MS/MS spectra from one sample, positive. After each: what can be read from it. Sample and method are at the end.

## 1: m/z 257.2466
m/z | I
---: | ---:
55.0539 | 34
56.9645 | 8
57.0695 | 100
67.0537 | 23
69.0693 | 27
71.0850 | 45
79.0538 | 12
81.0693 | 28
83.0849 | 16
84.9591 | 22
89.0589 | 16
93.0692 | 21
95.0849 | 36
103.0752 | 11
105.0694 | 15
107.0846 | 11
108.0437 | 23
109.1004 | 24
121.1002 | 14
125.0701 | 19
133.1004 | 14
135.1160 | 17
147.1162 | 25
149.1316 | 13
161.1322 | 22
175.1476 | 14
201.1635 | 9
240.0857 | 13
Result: C16H33O2+; most likely C16H32O2 as [M+H]+. No structure assigned. It comes off at 20.6 min.
Possible structures for C16H32O2 [M+H]+ (probability): Palmitic acid, CCCCCCCCCCCCCCCC(=O)O (0.30); other (0.70)
Assigned peaks: 55.0539 C4H7+; 57.0695 C4H9+; 67.0537 C5H7+; 69.0693 C5H9+; 71.0850 C5H11+; 79.0538 C6H7+; 81.0693 C6H9+; 83.0849 C6H11+; 93.0692 C7H9+; 95.0849 C7H11+; 103.0752 C5H11O2+; 107.0846 C8H11+; 109.1004 C8H13+; 121.1002 C9H13+; 135.1160 C10H15+

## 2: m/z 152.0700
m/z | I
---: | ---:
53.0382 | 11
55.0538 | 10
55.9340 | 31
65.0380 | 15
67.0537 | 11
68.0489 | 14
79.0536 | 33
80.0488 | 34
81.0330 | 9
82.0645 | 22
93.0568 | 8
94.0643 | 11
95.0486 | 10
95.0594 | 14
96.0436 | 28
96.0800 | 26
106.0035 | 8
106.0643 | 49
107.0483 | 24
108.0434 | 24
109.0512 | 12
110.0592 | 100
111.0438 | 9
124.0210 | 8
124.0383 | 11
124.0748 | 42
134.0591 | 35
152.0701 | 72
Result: No confident match or formula. It comes off at 19.0 min.

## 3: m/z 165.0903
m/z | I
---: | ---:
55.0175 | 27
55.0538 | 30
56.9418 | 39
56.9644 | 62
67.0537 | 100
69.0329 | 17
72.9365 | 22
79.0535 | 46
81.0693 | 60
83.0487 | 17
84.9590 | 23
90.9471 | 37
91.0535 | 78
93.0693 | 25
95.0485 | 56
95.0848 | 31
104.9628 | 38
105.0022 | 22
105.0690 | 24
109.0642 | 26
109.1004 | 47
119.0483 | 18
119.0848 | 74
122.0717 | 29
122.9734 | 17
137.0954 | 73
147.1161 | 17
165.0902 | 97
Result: The ion is C10H13O2+. It comes off at 21.1 min.
Possible structures (probability): CC1=C2CCC(C)C=C2OC1=O as [M+H]+ (0.15); 3-(5-propylfuran-2-yl)propanoic acid, CCCc1ccc(CCC(=O)O)o1 as [M+H-H2O]+ (0.03); other (0.82)
Assigned peaks: 55.0175 C3H3O+; 55.0538 C4H7+; 67.0537 C5H7+ loss of C5H6O2; 69.0329 C4H5O+ loss of C6H8O; 79.0535 C6H7+ loss of C4H6O2; 81.0693 C6H9+ loss of C4H4O2; 83.0487 C5H7O+ loss of C5H6O; 91.0535 C7H7+ loss of C3H6O2; 93.0693 C7H9+ loss of C3H4O2; 95.0485 C6H7O+ loss of C4H6O; 95.0848 C7H11+ loss of C3H2O2; 105.0690 C8H9+ loss of C2H4O2; 109.0642 C7H9O+ loss of C3H4O; 109.1004 C8H13+ loss of C2O2; 119.0483 C8H7O+ loss of C2H6O; 119.0848 C9H11+ loss of CH2O2; 122.0717 C8H10O+•; 137.0954 C9H13O+ loss of CO; 165.0902 C10H13O2+ precursor

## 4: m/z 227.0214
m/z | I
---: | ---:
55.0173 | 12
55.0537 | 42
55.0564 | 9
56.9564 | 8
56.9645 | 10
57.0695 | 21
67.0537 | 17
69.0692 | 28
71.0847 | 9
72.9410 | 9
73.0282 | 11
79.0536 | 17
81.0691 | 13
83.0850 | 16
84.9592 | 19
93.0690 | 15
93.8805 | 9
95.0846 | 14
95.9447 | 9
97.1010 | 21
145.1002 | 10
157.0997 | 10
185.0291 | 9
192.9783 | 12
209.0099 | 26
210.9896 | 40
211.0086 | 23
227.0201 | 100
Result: Precursor ion composition C6H11O7S+; no structure assigned. It comes off at 20.0 min.
Assigned peaks: 55.0173 C3H3O+; 55.0537 C4H7+; 57.0695 C4H9+; 67.0537 C5H7+; 69.0692 C5H9+; 73.0282 C3H5O2+; 79.0536 C6H7+; 192.9783 C5H5O6S+ loss of CH6O; 209.0099 C6H9O6S+ loss of H2O; 210.9896 C5H7O7S+ loss of CH4; 227.0201 C6H11O7S+ precursor

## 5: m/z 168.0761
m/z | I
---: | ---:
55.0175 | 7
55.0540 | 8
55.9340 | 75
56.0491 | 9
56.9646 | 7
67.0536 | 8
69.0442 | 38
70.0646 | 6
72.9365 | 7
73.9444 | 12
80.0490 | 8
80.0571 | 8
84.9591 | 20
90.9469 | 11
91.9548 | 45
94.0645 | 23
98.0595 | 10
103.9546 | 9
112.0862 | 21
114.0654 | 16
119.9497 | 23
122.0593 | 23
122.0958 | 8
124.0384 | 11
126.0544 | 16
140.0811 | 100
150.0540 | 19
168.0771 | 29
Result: The ion is C7H10N3O2+. This ion alone may not settle the call. It comes off at 20.2 min.
Assigned peaks: 55.0175 C3H3O+; 55.0540 C4H7+; 56.0491 C3H6N+; 67.0536 C5H7+; 69.0442 C3H5N2+ loss of C4H5NO2; 70.0646 C4H8N+ loss of C3H2N2O2; 80.0490 C5H6N+ loss of C2H4N2O2; 94.0645 C6H8N+ loss of CH2N2O2; 98.0595 C5H8NO+ loss of C2H2N2O; 112.0862 C5H10N3+ loss of C2O2; 114.0654 C4H8N3O+ loss of C3H2O; 124.0384 C6H6NO2+ loss of CH4N2; 126.0544 C6H8NO2+ loss of CH2N2; 140.0811 C6H10N3O+ loss of CO; 168.0771 C7H10N3O2+ precursor

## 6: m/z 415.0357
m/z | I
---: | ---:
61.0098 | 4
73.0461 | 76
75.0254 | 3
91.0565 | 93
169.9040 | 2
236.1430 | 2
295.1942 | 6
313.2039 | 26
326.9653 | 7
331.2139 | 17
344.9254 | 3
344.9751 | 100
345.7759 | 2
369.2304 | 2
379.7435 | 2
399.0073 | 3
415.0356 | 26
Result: No annotation. It comes off at 20.6 min.

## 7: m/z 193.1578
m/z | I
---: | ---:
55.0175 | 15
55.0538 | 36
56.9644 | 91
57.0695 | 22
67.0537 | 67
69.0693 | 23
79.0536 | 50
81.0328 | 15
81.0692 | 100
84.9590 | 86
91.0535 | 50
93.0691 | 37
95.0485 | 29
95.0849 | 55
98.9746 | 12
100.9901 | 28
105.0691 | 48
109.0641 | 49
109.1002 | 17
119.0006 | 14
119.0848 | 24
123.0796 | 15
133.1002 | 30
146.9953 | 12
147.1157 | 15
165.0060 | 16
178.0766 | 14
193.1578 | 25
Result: The ion is C13H21O+. It comes off at 18.8 min.
Assigned peaks: 55.0175 C3H3O+; 55.0538 C4H7+; 57.0695 C4H9+; 67.0537 C5H7+; 69.0693 C5H9+; 79.0536 C6H7+; 81.0328 C5H5O+; 81.0692 C6H9+; 91.0535 C7H7+; 93.0691 C7H9+; 95.0485 C6H7O+ loss of C7H14; 95.0849 C7H11+ loss of C6H10O; 105.0691 C8H9+ loss of C5H12O; 109.0641 C7H9O+ loss of C6H12; 109.1002 C8H13+ loss of C5H8O; 119.0848 C9H11+ loss of C4H10O; 123.0796 C8H11O+ loss of C5H10; 133.1002 C10H13+ loss of C3H8O; 147.1157 C11H15+ loss of C2H6O; 193.1578 C13H21O+ precursor

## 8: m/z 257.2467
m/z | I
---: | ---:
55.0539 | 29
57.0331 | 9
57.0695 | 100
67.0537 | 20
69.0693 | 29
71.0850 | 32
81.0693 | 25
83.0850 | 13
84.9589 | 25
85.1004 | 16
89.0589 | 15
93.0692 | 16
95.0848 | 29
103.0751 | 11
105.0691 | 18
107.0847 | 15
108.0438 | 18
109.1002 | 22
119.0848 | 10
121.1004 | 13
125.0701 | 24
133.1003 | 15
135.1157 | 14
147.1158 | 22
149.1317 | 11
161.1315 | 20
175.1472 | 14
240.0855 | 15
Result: C16H33O2+; most likely C16H32O2 as [M+H]+. No structure assigned. It comes off at 21.0 min.
Possible structures for C16H32O2 [M+H]+ (probability): Palmitic acid, CCCCCCCCCCCCCCCC(=O)O (0.30); other (0.70)
Assigned peaks: 55.0539 C4H7+; 57.0331 C3H5O+; 57.0695 C4H9+; 67.0537 C5H7+; 69.0693 C5H9+; 71.0850 C5H11+; 81.0693 C6H9+; 83.0850 C6H11+; 85.1004 C6H13+; 93.0692 C7H9+; 95.0848 C7H11+; 103.0751 C5H11O2+; 107.0847 C8H11+; 109.1002 C8H13+; 121.1004 C9H13+; 135.1157 C10H15+

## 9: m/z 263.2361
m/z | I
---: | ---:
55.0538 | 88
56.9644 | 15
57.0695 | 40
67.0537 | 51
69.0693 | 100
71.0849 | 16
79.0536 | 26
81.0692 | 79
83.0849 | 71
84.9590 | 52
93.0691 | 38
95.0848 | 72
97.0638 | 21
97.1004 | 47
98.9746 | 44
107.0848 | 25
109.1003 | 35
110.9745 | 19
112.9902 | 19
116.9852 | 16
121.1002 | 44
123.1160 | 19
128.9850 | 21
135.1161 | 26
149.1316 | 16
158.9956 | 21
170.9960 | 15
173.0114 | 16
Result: The ion is C18H31O+. It comes off at 19.4 min.
Possible structures for C18H34O3 [M+H-2H2O]+ (probability): octadec-9-eneperoxoic acid, CCCCCCCCC=CCCCCCCCC(=O)OO (0.25); other (0.75)
Assigned peaks: 55.0538 C4H7+; 57.0695 C4H9+; 67.0537 C5H7+; 69.0693 C5H9+; 71.0849 C5H11+; 79.0536 C6H7+; 81.0692 C6H9+; 83.0849 C6H11+; 93.0691 C7H9+; 95.0848 C7H11+; 97.0638 C6H9O+; 97.1004 C7H13+; 107.0848 C8H11+; 109.1003 C8H13+; 121.1002 C9H13+; 123.1160 C9H15+; 135.1161 C10H15+; 149.1316 C11H17+

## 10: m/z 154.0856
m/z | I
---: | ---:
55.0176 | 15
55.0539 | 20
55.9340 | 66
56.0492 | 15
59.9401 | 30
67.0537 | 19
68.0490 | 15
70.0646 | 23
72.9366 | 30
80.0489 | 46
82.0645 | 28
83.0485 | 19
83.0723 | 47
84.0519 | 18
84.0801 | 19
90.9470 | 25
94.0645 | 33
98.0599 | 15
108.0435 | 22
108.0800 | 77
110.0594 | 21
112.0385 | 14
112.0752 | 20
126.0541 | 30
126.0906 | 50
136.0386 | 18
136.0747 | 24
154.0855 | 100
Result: The ion is C8H12NO2+. It comes off at 19.1 min.
Assigned peaks: 55.0176 C3H3O+ loss of C5H9NO; 55.0539 C4H7+ loss of C4H5NO2; 56.0492 C3H6N+ loss of C5H6O2; 67.0537 C5H7+ loss of C3H5NO2; 68.0490 C4H6N+ loss of C4H6O2; 70.0646 C4H8N+ loss of C4H4O2; 80.0489 C5H6N+ loss of C3H6O2; 82.0645 C5H8N+ loss of C3H4O2; 83.0485 C5H7O+ loss of C3H5NO; 84.0801 C5H10N+ loss of C3H2O2; 94.0645 C6H8N+ loss of C2H4O2; 98.0599 C5H8NO+ loss of C3H4O; 108.0435 C6H6NO+ loss of C2H6O; 108.0800 C7H10N+ loss of CH2O2; 110.0594 C6H8NO+ loss of C2H4O; 112.0385 C5H6NO2+ loss of C3H6; 112.0752 C6H10NO+ loss of C2H2O; 126.0541 C6H8NO2+ loss of C2H4; 126.0906 C7H12NO+ loss of CO; 136.0747 C8H10NO+ loss of H2O; 154.0855 C8H12NO2+ precursor

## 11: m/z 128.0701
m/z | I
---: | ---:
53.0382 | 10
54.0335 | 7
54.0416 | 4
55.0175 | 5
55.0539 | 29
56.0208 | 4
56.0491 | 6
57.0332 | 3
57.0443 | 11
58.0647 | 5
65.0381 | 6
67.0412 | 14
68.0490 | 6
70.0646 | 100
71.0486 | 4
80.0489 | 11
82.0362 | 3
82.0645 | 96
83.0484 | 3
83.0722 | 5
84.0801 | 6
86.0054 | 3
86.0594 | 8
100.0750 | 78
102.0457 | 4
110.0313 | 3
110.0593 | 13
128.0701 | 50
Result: No confident match or formula. It comes off at 19.0 min.

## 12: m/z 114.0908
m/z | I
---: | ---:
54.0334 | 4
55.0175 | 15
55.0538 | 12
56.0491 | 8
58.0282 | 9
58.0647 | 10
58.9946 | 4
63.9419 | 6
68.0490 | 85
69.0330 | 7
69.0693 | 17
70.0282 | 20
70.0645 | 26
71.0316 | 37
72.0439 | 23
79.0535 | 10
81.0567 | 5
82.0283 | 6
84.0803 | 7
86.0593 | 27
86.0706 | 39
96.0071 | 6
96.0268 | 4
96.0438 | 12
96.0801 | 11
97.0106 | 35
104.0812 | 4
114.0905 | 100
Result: The ion is C6H12NO+. It comes off at 19.3 min.
Possible structures for C6H11NO [M+H]+ (probability): Caprolactam, OC1=NCCCCC1 (0.32); 2-imino-4-methylpentanal, CC(C)CC(=N)C=O (0.05); 2-iminohexanal, CCCCC(=N)C=O (0.05); other (0.58)
Assigned peaks: 54.0334 C3H4N+ loss of C3H8O; 55.0175 C3H3O+ loss of C3H9N; 55.0538 C4H7+ loss of C2H5NO; 56.0491 C3H6N+ loss of C3H6O; 58.0282 C2H4NO+ loss of C4H8; 58.0647 C3H8N+ loss of C3H4O; 68.0490 C4H6N+ loss of C2H6O; 69.0330 C4H5O+ loss of C2H7N; 69.0693 C5H9+ loss of CH3NO; 70.0282 C3H4NO+ loss of C3H8; 70.0645 C4H8N+ loss of C2H4O; 72.0439 C3H6NO+ loss of C3H6; 79.0535 C6H7+ loss of H2O + NH3; 84.0803 C5H10N+ loss of CH2O; 86.0593 C4H8NO+ loss of C2H4; 96.0801 C6H10N+ loss of H2O; 114.0905 C6H12NO+ precursor

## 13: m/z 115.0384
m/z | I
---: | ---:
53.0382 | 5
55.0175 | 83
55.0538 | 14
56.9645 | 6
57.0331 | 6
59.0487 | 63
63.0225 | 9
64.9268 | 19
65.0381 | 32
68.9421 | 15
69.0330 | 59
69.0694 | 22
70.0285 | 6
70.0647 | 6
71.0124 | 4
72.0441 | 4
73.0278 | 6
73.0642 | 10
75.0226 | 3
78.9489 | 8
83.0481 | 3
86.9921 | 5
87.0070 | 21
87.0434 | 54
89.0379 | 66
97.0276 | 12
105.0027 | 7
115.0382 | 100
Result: C5H7O3+; most likely C5H6O3 as [M+H]+. No structure assigned. It comes off at 18.8 min.
Possible structures for C5H6O3 [M+H]+ (probability): CC1=C(O)C(=O)CO1 (0.07); 2-methoxy-2H-furan-5-one, COC1C=CC(=O)O1 (0.04); 3-methoxy-2(5h)-furanone, COC1=CCOC1=O (0.04); 4-Methoxy-2(5H)-furanone, COC1=CC(=O)OC1 (0.04); other (0.81)
Assigned peaks: 53.0382 C4H5+ loss of CH2O3; 55.0175 C3H3O+ loss of C2H4O2; 57.0331 C3H5O+ loss of C2H2O2; 59.0487 C3H7O+ loss of C2O2; 69.0330 C4H5O+ loss of CH2O2; 71.0124 C3H3O2+ loss of C2H4O; 73.0278 C3H5O2+ loss of C2H2O; 87.0070 C3H3O3+ loss of C2H4; 87.0434 C4H7O2+ loss of CO; 97.0276 C5H5O2+ loss of H2O; 115.0382 C5H7O3+ precursor

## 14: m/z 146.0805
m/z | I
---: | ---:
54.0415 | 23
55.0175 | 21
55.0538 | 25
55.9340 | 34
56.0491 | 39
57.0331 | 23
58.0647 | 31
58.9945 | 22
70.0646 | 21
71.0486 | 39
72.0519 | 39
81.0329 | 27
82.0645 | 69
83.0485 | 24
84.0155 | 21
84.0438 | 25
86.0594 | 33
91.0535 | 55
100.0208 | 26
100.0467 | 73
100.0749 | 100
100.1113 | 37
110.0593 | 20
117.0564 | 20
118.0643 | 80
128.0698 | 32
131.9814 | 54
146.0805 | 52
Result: The ion is C6H12NO3+. This ion alone may not settle the call. It comes off at 19.2 min.
Assigned peaks: 55.0175 C3H3O+ loss of C3H9NO2; 55.0538 C4H7+ loss of C2H5NO3; 56.0491 C3H6N+ loss of C3H6O3; 57.0331 C3H5O+ loss of C3H7NO2; 58.0647 C3H8N+ loss of C3H4O3; 70.0646 C4H8N+ loss of C2H4O3; 71.0486 C4H7O+ loss of C2H5NO2; 81.0329 C5H5O+ loss of CH7NO2; 82.0645 C5H8N+ loss of CH2O2 + H2O; 83.0485 C5H7O+ loss of CH5NO2; 84.0438 C4H6NO+ loss of C2H6O2; 86.0594 C4H8NO+ loss of C2H4O2; 100.0749 C5H10NO+ loss of CH2O2; 110.0593 C6H8NO+ loss of 2 H2O; 128.0698 C6H10NO2+ loss of H2O; 146.0805 C6H12NO3+ precursor

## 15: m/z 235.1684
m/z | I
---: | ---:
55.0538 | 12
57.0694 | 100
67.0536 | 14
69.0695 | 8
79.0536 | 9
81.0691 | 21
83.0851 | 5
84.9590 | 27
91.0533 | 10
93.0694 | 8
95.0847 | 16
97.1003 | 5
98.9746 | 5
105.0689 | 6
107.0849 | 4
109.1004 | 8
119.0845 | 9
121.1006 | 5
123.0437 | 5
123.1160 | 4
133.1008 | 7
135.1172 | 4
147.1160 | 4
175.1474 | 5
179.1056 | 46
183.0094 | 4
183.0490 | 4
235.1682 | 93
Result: The ion is C15H23O2+. It comes off at 20.0 min.
Assigned peaks: 55.0538 C4H7+; 57.0694 C4H9+; 67.0536 C5H7+; 69.0695 C5H9+; 79.0536 C6H7+; 81.0691 C6H9+; 83.0851 C6H11+; 91.0533 C7H7+; 93.0694 C7H9+; 95.0847 C7H11+; 97.1003 C7H13+; 105.0689 C8H9+; 107.0849 C8H11+; 109.1004 C8H13+; 119.0845 C9H11+; 121.1006 C9H13+; 123.0437 C7H7O2+; 133.1008 C10H13+; 175.1474 C13H19+ loss of C2H4O2; 179.1056 C11H15O2+ loss of C4H8; 235.1682 C15H23O2+ precursor

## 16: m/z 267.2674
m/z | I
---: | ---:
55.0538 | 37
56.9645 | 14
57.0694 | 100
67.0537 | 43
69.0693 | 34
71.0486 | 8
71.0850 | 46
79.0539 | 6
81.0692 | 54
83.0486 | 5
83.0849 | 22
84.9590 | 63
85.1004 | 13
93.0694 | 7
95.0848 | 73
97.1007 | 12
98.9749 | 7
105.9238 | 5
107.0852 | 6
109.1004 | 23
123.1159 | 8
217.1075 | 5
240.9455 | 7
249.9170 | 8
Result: The ion is C18H35O+. Likely class: Fatty Acyls. It comes off at 19.2 min.
Assigned peaks: 55.0538 C4H7+; 57.0694 C4H9+; 67.0537 C5H7+; 69.0693 C5H9+; 71.0486 C4H7O+; 71.0850 C5H11+; 79.0539 C6H7+; 81.0692 C6H9+; 83.0486 C5H7O+; 83.0849 C6H11+; 85.1004 C6H13+; 93.0694 C7H9+; 95.0848 C7H11+; 97.1007 C7H13+; 107.0852 C8H11+; 109.1004 C8H13+; 123.1159 C9H15+

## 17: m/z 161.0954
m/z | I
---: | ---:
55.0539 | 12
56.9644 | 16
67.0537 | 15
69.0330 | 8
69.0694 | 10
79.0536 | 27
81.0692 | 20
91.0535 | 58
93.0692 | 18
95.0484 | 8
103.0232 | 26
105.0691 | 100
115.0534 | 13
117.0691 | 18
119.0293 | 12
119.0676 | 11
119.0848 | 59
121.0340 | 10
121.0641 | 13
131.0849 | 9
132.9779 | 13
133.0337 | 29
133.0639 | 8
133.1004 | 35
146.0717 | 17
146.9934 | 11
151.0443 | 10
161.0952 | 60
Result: The ion is C11H13O+. It comes off at 20.1 min.
Assigned peaks: 55.0539 C4H7+; 67.0537 C5H7+ loss of C6H6O; 69.0330 C4H5O+ loss of C7H8; 69.0694 C5H9+ loss of C6H4O; 79.0536 C6H7+ loss of C5H6O; 81.0692 C6H9+ loss of C5H4O; 91.0535 C7H7+ loss of C4H6O; 93.0692 C7H9+ loss of C4H4O; 95.0484 C6H7O+ loss of C5H6; 105.0691 C8H9+ loss of C3H4O; 115.0534 C9H7+ loss of C2H6O; 117.0691 C9H9+ loss of C2H4O; 119.0848 C9H11+ loss of C2H2O; 121.0641 C8H9O+ loss of C3H4; 131.0849 C10H11+ loss of CH2O; 133.0639 C9H9O+ loss of C2H4; 133.1004 C10H13+ loss of CO; 146.0717 C10H10O+•; 161.0952 C11H13O+ precursor

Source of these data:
Source: Homo sapiens
Mass spectrometer: Orbitrap Fusion Lumos
Study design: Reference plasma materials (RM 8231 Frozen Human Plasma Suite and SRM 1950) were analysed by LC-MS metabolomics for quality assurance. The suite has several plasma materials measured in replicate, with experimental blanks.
Material: plasma (NIST RM 8231 suite)
Group: suite 3 material C
Extract: cold ethanol protein precipitation
Method: C18 HSS T3, positive mode
Project: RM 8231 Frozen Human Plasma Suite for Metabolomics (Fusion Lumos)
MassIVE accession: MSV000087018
